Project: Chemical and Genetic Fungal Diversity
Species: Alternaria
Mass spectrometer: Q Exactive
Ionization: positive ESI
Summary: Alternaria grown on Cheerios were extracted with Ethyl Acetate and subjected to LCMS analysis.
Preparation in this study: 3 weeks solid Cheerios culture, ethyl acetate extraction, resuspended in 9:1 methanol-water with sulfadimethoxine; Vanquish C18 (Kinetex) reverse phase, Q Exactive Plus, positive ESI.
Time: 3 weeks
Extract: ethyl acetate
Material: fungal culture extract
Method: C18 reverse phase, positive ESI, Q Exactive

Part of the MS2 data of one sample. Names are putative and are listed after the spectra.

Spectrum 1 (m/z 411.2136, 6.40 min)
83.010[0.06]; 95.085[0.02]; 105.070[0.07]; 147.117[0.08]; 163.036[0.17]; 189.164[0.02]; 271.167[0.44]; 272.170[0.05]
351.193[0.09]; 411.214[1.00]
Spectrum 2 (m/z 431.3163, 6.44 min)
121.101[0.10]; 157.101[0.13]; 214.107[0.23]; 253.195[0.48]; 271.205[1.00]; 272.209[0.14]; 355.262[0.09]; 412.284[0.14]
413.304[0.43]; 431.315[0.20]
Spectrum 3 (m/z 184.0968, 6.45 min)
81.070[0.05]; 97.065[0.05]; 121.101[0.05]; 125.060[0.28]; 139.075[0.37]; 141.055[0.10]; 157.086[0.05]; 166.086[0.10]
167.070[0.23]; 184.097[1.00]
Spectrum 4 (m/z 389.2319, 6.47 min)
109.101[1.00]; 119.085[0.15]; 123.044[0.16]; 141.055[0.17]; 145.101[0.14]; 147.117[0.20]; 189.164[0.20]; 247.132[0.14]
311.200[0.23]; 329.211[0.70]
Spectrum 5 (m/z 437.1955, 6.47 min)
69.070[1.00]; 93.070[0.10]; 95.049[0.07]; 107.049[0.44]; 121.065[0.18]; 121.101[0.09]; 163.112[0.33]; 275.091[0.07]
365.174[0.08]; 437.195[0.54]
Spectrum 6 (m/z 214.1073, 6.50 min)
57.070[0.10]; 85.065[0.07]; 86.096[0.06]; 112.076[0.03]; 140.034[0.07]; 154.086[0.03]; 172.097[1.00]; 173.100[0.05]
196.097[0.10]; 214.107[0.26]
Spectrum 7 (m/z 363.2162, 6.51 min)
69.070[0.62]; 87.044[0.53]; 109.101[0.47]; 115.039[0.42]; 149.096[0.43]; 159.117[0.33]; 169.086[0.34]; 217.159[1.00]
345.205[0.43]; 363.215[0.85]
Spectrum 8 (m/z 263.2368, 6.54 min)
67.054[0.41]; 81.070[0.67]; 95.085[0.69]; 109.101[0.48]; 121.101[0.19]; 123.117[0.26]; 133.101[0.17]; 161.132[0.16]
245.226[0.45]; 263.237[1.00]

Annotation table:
1 (411.2136): Likely formula C23H32O5 ([M+Na]+, ion C23H32NaO5+).
Chance of each structure for C23H32O5 [M+Na]+: 0.11 Tricycloalternarene b, CC(=O)OCC(C)=CCCC(C)C1=CCC2(C)OC3=C(CC12)C(=O)C(O)CC3; 0.89 something else
Fragment ions: 411.214: C23H32NaO5+ precursor; 351.193: C21H28NaO3+; 271.167: C16H24NaO2+; 189.164: C14H21+; 163.036: C7H8NaO3+; 147.117: C11H15+; 105.070: C8H9+; 83.010: C2H4NaO2+
2 (431.3163): Likely formula C27H42O4 ([M+H]+, ion C27H43O4+). Class: Steroids and steroid derivatives.
Fragment ions: 431.315: C27H43O4+ precursor; 413.304: C27H41O3+; 355.262: C24H35O2+; 271.205: C19H27O+; 253.195: C19H25+; 157.101: C12H13+
3 (184.0968): Likely formula C9H13NO3 ([M+H]+, ion C9H14NO3+).
Chance of each structure for C9H13NO3 [M+H]+: 0.20 3-Aipta, CC(=O)C1=C(O)C(C(C)C)NC1=O; 0.80 something else
Fragment ions: 184.097: C9H14NO3+ precursor; 167.070: C9H11O3+; 166.086: C9H12NO2+; 157.086: C8H13O3+; 141.055: C7H9O3+; 139.075: C8H11O2+; 125.060: C7H9O2+; 97.065: C6H9O+; 81.070: C6H9+
4 (389.2319): Likely formula C23H32O5 ([M+H]+, ion C23H33O5+). Class: Prenol lipids.
Chance of each structure for C23H32O5 [M+H]+: 0.11 Tricycloalternarene b, CC(=O)OCC(C)=CCCC(C)C1=CCC2(C)OC3=C(CC12)C(=O)C(O)CC3; 0.04 CC(=O)OC(C)(C)C=CCC(C)C1=CCC2(C)OC3=C(CC12)C(=O)C(O)CC3 (in silico); 0.04 CC(=O)OCC(C)=CCCC(C)C1=CCC2(C)OC3=C(CC12)C(=O)CCC3O (in silico); 0.81 something else
Fragment ions: 329.211: C21H29O3+; 311.200: C21H27O2+; 247.132: C15H19O3+; 189.164: C14H21+; 147.117: C11H15+; 145.101: C11H13+; 141.055: C7H9O3+; 123.044: C7H7O2+; 119.085: C9H11+; 109.101: C8H13+
5 (437.1955): Ion formula probably C26H29O6+.
Fragment ions: 437.195: C26H29O6+ precursor; 365.174: C23H25O4+; 275.091: C15H15O5+; 163.112: C11H15O+; 121.065: C8H9O+; 107.049: C7H7O+; 95.049: C6H7O+; 93.070: C7H9+; 69.070: C5H9+
6 (214.1073): Ion formula C10H16NO4+; adduct and structure open.
Fragment ions: 214.107: C10H16NO4+ precursor; 196.097: C10H14NO3+; 172.097: C8H14NO3+; 140.034: C6H6NO3+; 86.096: C5H12N+; 85.065: C5H9O+; 57.070: C4H9+
7 (363.2162): Likely formula C21H30O5 ([M+H]+, ion C21H31O5+).
Fragment ions: 363.215: C21H31O5+ precursor; 345.205: C21H29O4+; 217.159: C15H21O+; 169.086: C9H13O3+; 159.117: C12H15+; 149.096: C10H13O+; 115.039: C5H7O3+; 109.101: C8H13+; 87.044: C4H7O2+; 69.070: C5H9+
8 (263.2368): Ion formula C18H31O+; adduct and structure open. Class: Fatty Acyls.
Fragment ions: 263.237: C18H31O+ precursor; 245.226: C18H29+; 161.132: C12H17+; 133.101: C10H13+; 123.117: C9H15+; 109.101: C8H13+; 95.085: C7H11+; 81.070: C6H9+; 67.054: C5H7+
